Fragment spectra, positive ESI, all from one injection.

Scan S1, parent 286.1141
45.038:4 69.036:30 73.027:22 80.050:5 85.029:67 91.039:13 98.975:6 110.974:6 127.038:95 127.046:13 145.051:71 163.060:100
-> Likely formula C9H16O9 ([M+NH4]+, ion C9H20NO9+). Observed at 0.8 min.
Assigned peaks: 163.060: C6H11O5+; 145.051: C6H9O4+; 127.038: C6H7O3+; 91.039: C3H7O3+; 85.029: C4H5O2+

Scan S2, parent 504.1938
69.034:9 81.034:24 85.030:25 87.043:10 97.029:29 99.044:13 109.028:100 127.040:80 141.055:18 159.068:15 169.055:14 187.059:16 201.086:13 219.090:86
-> The ion is C18H34NO15+. Observed at 1.0 min.
Assigned peaks: 187.059: C8H11O5+; 141.055: C7H9O3+; 127.040: C6H7O3+; 109.028: C6H5O2+; 99.044: C5H7O2+; 97.029: C5H5O2+; 87.043: C4H7O2+; 85.030: C4H5O2+; 81.034: C5H5O+; 69.034: C4H5O+

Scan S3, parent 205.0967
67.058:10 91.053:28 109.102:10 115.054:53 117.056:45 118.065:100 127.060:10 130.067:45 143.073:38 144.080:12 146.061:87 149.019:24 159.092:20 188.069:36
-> Tryptophan, C11H12N2O2, [M+H]+, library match (level 2). SMILES NC(Cc1c[nH]c2ccccc12)C(=O)O. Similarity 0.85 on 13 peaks. Observed at 2.2 min.
Assigned peaks: 159.092: C10H11N2+ tryptophan immonium; 146.061: C9H8NO+ loss of C2H5NO; 144.080: C10H10N+ loss of CH3NO2; 118.065: C8H8N+ (piece *c1c[nH]c2ccccc12); 115.054: C9H7+ loss of C2H6N2O2; 91.053: C7H7+

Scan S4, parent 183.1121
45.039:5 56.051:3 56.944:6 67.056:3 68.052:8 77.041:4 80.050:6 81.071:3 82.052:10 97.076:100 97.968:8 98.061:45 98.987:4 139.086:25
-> The ion is C9H15N2O2+. Observed at 2.2 min.
Assigned peaks: 139.086: C7H11N2O+ loss of C2H4O; 98.061: C5H8NO+ loss of C4H7NO; 97.076: C5H9N2+ loss of C4H6O2; 80.050: C5H6N+

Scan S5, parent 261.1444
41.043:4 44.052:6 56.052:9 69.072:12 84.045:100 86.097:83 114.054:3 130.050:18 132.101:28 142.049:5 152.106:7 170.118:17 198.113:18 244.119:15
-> gamma-Glutamylleucine, C11H20N2O5, [M+H]+, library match (level 2). SMILES CC(C)CC(N=C(O)CCC(N)C(=O)O)C(=O)O No standard was run, so an isomer is possible. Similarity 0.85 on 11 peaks. Observed at 2.2 min.
Assigned peaks: 244.119: C11H18NO5+ loss of NH3; 198.113: C10H16NO3+ loss of CH5NO2; 170.118: C9H16NO2+ loss of C2H5NO3; 152.106: C9H14NO+; 142.049: C6H8NO3+; 132.101: C6H14NO2+; 130.050: C5H8NO3+; 86.097: C5H12N+; 84.045: C4H6NO+

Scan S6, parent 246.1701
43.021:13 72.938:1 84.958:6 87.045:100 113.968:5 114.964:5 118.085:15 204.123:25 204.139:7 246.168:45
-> The ion is C12H24NO4+. Observed at 2.3 min.
Assigned peaks: 246.168: precursor; 204.123: C9H18NO4+ loss of C3H6; 118.085: C5H12NO2+; 87.045: C4H7O2+

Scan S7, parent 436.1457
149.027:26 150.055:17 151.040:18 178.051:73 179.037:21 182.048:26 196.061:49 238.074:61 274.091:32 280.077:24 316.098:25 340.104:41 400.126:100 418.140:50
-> Likely formula C17H25NO12 ([M+H]+, ion C17H26NO12+). Observed at 2.3 min.
Assigned peaks: 400.126: C17H22NO10+ loss of 2 H2O; 340.104: C15H18NO8+ loss of C2H8O4; 238.074: C11H12NO5+; 196.061: C9H10NO4+; 178.051: C9H8NO3+; 151.040: C8H7O3+; 150.055: C8H8NO2+
Candidates for C17H25NO12 [M+H]+, with the chance of each: CC(=O)NC1C(O)CC(O)(C(=O)O)OC1C(OC(C)=O)C(COC(C)=O)OC(C)=O, p=0.09; CC(=O)NC1C(OC(C)=O)CC(O)(C(=O)O)OC1C(OC(C)=O)C(O)COC(C)=O, p=0.04; none of these, p=0.87

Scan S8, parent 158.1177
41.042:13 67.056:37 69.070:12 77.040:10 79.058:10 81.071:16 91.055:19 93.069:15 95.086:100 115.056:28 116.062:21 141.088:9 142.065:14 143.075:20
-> The ion is C8H16NO2+. Likely class: Oxanes. Observed at 2.3 min.
Assigned peaks: 95.086: C7H11+ loss of CH5NO2; 93.069: C7H9+ loss of CH7NO2; 91.055: C7H7+ loss of CH9NO2; 81.071: C6H9+ loss of C2H7NO2; 77.040: C6H5+ loss of C2H11NO2; 69.070: C5H9+ loss of C3H7NO2

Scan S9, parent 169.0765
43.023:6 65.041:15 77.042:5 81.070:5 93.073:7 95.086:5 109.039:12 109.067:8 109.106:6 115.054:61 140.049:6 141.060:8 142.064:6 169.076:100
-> Likely formula C11H8N2 ([M+H]+, ion C11H9N2+). Observed at 2.4 min.
Assigned peaks: 169.076: precursor; 142.064: C10H8N+ loss of HCN; 140.049: C10H6N+ loss of CH3N; 115.054: C9H7+ loss of C2H2N2

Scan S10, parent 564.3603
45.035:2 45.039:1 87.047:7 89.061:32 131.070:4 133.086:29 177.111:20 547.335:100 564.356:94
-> Tentative: dodecaethylene glycol (C24H50O13, [M+NH4]+), OCCOCCOCCOCCOCCOCCOCCOCCOCCOCCOCCOCCO, or a close isomer. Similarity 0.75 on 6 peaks. Observed at 2.5 min.
Assigned peaks: 564.356: precursor; 547.335: C24H51O13+ loss of NH3; 177.111: C8H17O4+; 133.086: C6H13O3+; 131.070: C6H11O3+; 89.061: C4H9O2+

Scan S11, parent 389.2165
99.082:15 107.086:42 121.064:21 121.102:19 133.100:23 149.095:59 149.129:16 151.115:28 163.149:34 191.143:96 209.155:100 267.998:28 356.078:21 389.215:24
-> Likely formula C19H32O8 ([M+H]+, ion C19H33O8+). Observed at 2.7 min.
Assigned peaks: 389.215: precursor; 209.155: C13H21O2+; 191.143: C13H19O+; 163.149: C12H19+; 149.095: C10H13O+; 133.100: C10H13+; 121.102: C9H13+; 121.064: C8H9O+; 107.086: C8H11+; 99.082: C6H11O+

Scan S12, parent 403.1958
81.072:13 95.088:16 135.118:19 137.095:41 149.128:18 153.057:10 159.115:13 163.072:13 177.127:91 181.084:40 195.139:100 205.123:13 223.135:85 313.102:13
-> Likely formula C19H30O9 ([M+H]+, ion C19H31O9+). Observed at 3.0 min.
Assigned peaks: 223.135: C13H19O3+; 205.123: C13H17O2+; 195.139: C12H19O2+; 177.127: C12H17O+; 137.095: C9H13O+; 135.118: C10H15+; 81.072: C6H9+

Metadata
Source given for the study: unidentified soil organisms
Mass spectrometer: TripleTOF 5600
Study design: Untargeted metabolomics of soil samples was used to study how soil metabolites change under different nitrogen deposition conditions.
Material: soil
Method: positive mode, TripleTOF 5600
Data set: Nitrogen deposition soil samples
Tags: untargeted soil metabolomics
